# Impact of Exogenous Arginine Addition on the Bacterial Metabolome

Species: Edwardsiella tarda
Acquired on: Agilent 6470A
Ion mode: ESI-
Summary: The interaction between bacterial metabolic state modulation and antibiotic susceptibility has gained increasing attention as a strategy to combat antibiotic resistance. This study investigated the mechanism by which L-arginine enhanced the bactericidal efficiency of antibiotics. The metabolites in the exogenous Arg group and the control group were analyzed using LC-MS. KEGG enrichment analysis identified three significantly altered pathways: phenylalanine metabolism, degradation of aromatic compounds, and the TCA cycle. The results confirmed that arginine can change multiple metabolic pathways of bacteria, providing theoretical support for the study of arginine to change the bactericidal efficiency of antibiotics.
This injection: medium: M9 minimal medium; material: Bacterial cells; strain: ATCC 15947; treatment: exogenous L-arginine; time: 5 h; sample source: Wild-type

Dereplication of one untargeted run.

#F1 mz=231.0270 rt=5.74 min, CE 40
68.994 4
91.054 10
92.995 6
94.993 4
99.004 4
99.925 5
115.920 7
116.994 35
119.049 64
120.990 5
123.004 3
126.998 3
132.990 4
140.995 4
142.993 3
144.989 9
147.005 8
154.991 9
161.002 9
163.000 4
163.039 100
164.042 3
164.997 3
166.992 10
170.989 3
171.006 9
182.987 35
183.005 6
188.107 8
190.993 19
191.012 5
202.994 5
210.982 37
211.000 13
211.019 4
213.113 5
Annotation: Composition C10H8NaO5-; not identified further. Another ion of the same compound would help confirm this. (p = 0.95).
Peak formulas, by exact mass: 163.039: C9H7O3- loss of CHNaO2; 147.005: C6H4NaO3- loss of C4H4O2; 120.990: C4H2NaO3-; 119.049: C8H7O-; 92.995: C3H2NaO2-; 91.054: C7H7-

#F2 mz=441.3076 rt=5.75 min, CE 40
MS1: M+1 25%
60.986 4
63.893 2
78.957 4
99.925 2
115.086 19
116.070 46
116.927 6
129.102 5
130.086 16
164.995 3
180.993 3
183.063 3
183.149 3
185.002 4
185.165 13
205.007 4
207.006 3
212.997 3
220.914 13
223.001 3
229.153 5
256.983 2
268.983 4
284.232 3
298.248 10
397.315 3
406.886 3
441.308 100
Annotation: C22H41N4O5-; most likely C22H42N4O5 as [M-H]-. No structure assigned. (p = 0.95).
Peak formulas, by exact mass: 441.308: C22H41N4O5- precursor; 397.315: C21H41N4O3- loss of CO2; 298.248: C16H32N3O2-; 284.232: C15H30N3O2-; 229.153: C11H21N2O3-; 185.165: C10H21N2O-; 183.149: C10H19N2O-; 130.086: C6H12NO2-; 129.102: C6H13N2O-; 116.070: C5H10NO2-; 115.086: C5H11N2O-

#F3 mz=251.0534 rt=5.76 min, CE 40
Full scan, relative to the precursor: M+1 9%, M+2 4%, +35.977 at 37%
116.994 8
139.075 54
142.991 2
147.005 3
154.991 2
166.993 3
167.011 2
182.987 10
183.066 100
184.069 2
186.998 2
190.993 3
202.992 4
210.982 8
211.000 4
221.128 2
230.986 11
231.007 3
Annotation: C10H12NaO6-; most likely C9H12O4 as [M-H+HCOONa]-. No structure assigned. Another ion of the same compound would help confirm this. (p = 0.92).
Peak formulas, by exact mass: 183.066: C9H11O4- loss of CHNaO2; 139.075: C8H11O2-

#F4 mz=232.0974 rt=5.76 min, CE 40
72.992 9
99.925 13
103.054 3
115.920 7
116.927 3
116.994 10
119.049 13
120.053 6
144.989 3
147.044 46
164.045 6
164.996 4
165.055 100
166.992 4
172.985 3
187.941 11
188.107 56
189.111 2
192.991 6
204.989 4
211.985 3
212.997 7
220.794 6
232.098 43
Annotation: C13H14NO3-; most likely C13H15NO3 as [M-H]-. No structure assigned. (p = 0.90).
Peak formulas, by exact mass: 232.098: C13H14NO3- precursor; 188.107: C12H14NO- loss of CO2; 165.055: C9H9O3- loss of C4H5N; 147.044: C9H7O2- loss of C4H7NO; 119.049: C8H7O-; 72.992: C2HO3-

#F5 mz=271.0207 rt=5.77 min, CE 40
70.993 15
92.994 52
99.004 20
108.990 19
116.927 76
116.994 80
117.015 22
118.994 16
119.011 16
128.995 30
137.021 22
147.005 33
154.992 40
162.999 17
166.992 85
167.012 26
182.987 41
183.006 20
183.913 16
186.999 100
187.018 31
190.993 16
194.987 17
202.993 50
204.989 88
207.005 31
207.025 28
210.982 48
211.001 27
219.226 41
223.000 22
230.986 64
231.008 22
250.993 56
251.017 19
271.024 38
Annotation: Composition C7H6F7O3-; not identified further. Another ion of the same compound would help confirm this. (p = 0.92).
Peak formulas, by exact mass: 223.000: C6H2F7O- loss of CH4O2; 210.982: C4HF6O3- loss of C3H5F; 207.025: C6H5F6O- loss of CHFO2; 207.005: C6H2F7- loss of CH2O2 + H2O; 204.989: C6F7- loss of CH6O3; 194.987: C4HF6O2- loss of C3H5FO; 190.993: C5HF6O- loss of C2H5FO2; 187.018: C6H4F5O- loss of CH2F2O2; 162.999: C4HF6-; 147.005: C6H2F3O-; 137.021: C5H4F3O-; 119.011: C5H2F3-; 118.994: C4HF2O2-; 117.015: C5H3F2O-; 116.994: C5F3-; 108.990: C3F3O-; 99.004: C5HF2-; 92.994: C3F3-; 70.993: C3FO-

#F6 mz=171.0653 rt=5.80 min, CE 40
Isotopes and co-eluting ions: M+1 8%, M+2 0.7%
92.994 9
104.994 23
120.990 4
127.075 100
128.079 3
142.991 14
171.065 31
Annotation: C8H11O4-; most likely C8H12O4 as [M-H]-. No structure assigned. (p = 0.97).
Peak formulas, by exact mass: 171.065: C8H11O4- precursor; 127.075: C7H11O2- loss of CO2
Structure candidates for C8H12O4 [M-H]-, most likely first: 1,4-Cyclohexanedicarboxylic acid, O=C(O)C1CCC(C(=O)O)CC1 (30%); 1,3-Cyclohexanedicarboxylic acid, O=C(O)C1CCCC(C(=O)O)C1 (6%); cyclohexane-1,1-dicarboxylic acid, O=C(O)C1(C(=O)O)CCCCC1 (5%); 1,2-Cyclohexanedicarboxylic acid, O=C(O)C1CCCCC1C(=O)O (4%); none of these (55%)

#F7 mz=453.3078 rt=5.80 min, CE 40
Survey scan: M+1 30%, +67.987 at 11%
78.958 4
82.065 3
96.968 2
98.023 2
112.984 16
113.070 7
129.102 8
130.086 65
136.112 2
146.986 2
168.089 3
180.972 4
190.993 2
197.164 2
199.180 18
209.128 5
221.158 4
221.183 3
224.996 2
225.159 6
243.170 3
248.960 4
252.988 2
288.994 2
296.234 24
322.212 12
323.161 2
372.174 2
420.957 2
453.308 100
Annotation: C23H41N4O5-; most likely C23H42N4O5 as [M-H]-. No structure assigned. (p = 0.99).
Peak formulas, by exact mass: 453.308: C23H41N4O5- precursor; 322.212: C17H28N3O3-; 296.234: C16H30N3O2-; 243.170: C12H23N2O3-; 225.159: C12H21N2O2-; 209.128: C11H17N2O2-; 199.180: C11H23N2O-; 130.086: C6H12NO2-; 129.102: C6H13N2O-; 113.070: C5H9N2O-; 82.065: C5H8N-

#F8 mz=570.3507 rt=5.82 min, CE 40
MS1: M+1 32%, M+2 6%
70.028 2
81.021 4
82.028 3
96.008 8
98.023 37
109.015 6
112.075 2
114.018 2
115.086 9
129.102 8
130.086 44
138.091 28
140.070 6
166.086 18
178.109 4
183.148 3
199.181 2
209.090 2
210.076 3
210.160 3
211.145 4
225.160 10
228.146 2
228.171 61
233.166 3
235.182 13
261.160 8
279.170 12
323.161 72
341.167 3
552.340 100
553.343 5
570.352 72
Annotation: C27H48N5O8-; most likely C27H49N5O8 as [M-H]-. No structure assigned. Likely class: Carboxylic acids and derivatives. (p = 1.00).
Peak formulas, by exact mass: 570.352: C27H48N5O8- precursor; 552.340: C27H46N5O7- loss of H2O; 323.161: C16H23N2O5-; 279.170: C15H23N2O3-; 261.160: C15H21N2O2-; 235.182: C14H23N2O-; 228.171: C11H22N3O2-; 225.160: C12H21N2O2-; 211.145: C11H19N2O2-; 166.086: C9H12NO2-; 140.070: C7H10NO2-; 138.091: C8H12NO-; 130.086: C6H12NO2-; 129.102: C6H13N2O-; 115.086: C5H11N2O-; 98.023: C4H4NO2-; 96.008: C4H2NO2-

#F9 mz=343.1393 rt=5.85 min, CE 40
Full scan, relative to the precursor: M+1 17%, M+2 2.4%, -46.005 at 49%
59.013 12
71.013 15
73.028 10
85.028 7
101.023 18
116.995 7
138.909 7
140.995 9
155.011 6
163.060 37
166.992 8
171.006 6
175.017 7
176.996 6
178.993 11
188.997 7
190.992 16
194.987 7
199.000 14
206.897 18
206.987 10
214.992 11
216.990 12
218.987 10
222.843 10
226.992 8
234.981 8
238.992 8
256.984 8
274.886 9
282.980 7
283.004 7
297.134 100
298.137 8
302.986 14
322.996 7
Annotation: Composition C16H23O8-; not identified further. (p = 0.98).
Peak formulas, by exact mass: 297.134: C15H21O6- loss of CH2O2; 163.060: C6H11O5-; 101.023: C4H5O3-; 85.028: C4H5O2-; 73.028: C3H5O2-; 71.013: C3H3O2-; 59.013: C2H3O2-

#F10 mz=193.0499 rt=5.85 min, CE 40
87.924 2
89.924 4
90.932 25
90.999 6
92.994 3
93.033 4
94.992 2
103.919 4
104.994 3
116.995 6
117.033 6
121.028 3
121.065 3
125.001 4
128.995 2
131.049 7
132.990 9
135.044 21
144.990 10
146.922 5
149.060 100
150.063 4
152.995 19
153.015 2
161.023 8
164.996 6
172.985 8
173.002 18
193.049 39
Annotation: C10H9O4-; most likely C10H10O4 as [M-H]-. No structure assigned. (p = 0.90).
Peak formulas, by exact mass: 193.049: C10H9O4- precursor; 161.023: C9H5O3- loss of CH4O; 149.060: C9H9O2- loss of CO2; 135.044: C8H7O2- loss of C2H2O2; 131.049: C9H7O- loss of CH2O3; 117.033: C8H5O- loss of C2H4O3

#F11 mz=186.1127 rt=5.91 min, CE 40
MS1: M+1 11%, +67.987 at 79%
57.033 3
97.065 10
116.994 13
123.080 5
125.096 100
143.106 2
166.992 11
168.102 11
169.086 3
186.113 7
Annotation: Composition C9H16NO3-; not identified further. (p = 0.92).
Peak formulas, by exact mass: 186.113: C9H16NO3- precursor; 168.102: C9H14NO2- loss of H2O; 125.096: C8H13O- loss of CH3NO2; 123.080: C8H11O- loss of CH5NO2; 97.065: C6H9O- loss of C3H7NO2

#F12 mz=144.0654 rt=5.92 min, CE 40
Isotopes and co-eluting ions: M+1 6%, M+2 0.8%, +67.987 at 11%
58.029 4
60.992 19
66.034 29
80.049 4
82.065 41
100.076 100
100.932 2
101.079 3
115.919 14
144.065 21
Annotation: C6H10NO3-; most likely C6H11NO3 as [M-H]-. No structure assigned. (p = 0.97).
Peak formulas, by exact mass: 144.065: C6H10NO3- precursor; 100.076: C5H10NO- loss of CO2; 82.065: C5H8N- loss of CH2O3; 80.049: C5H6N- loss of CH2O2 + H2O; 66.034: C4H4N- loss of C2H6O3; 60.992: CHO3- loss of C5H9N
Structure candidates for C6H11NO3 [M-H]-, most likely first: 2-(hydroxyimino)isohexanoic acid, CC(C)CC(=NO)C(=O)O (37%); none of these (63%)

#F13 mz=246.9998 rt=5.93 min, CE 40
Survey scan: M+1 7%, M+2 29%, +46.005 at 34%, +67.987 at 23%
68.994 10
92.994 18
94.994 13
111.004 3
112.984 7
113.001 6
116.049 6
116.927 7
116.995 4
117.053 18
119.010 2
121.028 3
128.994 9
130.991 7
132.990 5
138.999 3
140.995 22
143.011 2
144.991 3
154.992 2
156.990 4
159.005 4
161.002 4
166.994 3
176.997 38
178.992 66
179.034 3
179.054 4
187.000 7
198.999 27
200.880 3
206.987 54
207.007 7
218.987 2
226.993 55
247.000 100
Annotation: Composition C8H2F7O-; not identified further. (p = 0.96).
Peak formulas, by exact mass: 247.000: C8H2F7O- precursor; 226.993: C8HF6O- loss of HF; 176.997: C7HF4O- loss of CHF3; 132.990: C5F3O-; 116.995: C5F3-; 92.994: C3F3-; 68.994: CF3-

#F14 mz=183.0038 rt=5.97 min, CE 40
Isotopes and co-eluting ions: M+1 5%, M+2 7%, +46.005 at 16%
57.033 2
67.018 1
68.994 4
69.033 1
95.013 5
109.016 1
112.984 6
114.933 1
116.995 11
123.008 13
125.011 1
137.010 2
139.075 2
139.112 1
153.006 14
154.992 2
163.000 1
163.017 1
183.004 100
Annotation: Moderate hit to 2,4-Dinitrophenol, O=[N+]([O-])c1ccc(O)c([N+](=O)[O-])c1; C6H4N2O5 as [M-H]-. The formula is firmer than the structure.
Peak formulas, by exact mass: 183.004: C6H3N2O5- precursor; 95.013: C5H3O2- loss of CN2O3; 67.018: C4H3O-

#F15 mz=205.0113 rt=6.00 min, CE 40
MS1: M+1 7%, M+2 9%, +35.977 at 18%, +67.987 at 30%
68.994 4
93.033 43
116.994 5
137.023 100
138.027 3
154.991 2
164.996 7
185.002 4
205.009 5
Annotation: C8H6NaO5-; most likely C7H6O3 as [M-H+HCOONa]-. No structure assigned. Another ion of the same compound would help confirm this. (p = 0.92).
Peak formulas, by exact mass: 205.009: C8H6NaO5- precursor; 137.023: C7H5O3- loss of CHNaO2; 93.033: C6H5O-; 68.994: CH2NaO2-

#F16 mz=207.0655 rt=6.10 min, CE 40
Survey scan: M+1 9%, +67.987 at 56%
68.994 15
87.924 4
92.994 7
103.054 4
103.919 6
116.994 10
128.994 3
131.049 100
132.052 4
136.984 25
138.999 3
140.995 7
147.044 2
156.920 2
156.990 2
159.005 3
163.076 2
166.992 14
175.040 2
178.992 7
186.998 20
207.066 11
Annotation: C11H11O4-; most likely C11H12O4 as [M-H]-. No structure assigned. (p = 0.99).
Peak formulas, by exact mass: 207.066: C11H11O4- precursor; 131.049: C9H7O- loss of C2H4O3

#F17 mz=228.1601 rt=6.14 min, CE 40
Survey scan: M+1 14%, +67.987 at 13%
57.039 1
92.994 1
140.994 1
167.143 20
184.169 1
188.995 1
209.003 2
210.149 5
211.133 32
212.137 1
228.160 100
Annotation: C12H22NO3-; most likely C12H23NO3 as [M-H]-. No structure assigned. (p = 0.99).
Peak formulas, by exact mass: 228.160: C12H22NO3- precursor; 211.133: C12H19O3- loss of NH3; 210.149: C12H20NO2- loss of H2O; 184.169: C11H22NO- loss of CO2; 167.143: C11H19O- loss of CH3NO2
Structure candidates for C12H23NO3 [M-H]-, most likely first: 12-amino-12-oxododecanoic acid, NC(=O)CCCCCCCCCCC(=O)O (in silico) (12%); none of these (88%)

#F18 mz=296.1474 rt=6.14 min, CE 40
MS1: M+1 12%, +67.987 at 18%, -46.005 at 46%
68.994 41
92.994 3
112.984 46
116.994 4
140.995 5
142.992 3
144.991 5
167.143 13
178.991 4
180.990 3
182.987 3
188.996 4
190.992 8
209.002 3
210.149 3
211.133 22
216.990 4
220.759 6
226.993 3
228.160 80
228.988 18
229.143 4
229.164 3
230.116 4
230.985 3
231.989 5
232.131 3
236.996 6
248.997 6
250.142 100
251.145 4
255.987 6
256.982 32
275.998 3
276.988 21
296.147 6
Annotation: Composition C13H23NNaO5-; not identified further. Another ion of the same compound would help confirm this. (p = 0.98).
Peak formulas, by exact mass: 296.147: C13H23NNaO5- precursor; 250.142: C12H21NNaO3- loss of CH2O2; 228.160: C12H22NO3- loss of CHNaO2; 211.133: C12H19O3- loss of CH4NNaO2; 167.143: C11H19O-; 112.984: C2H2NaO4-; 68.994: CH2NaO2-
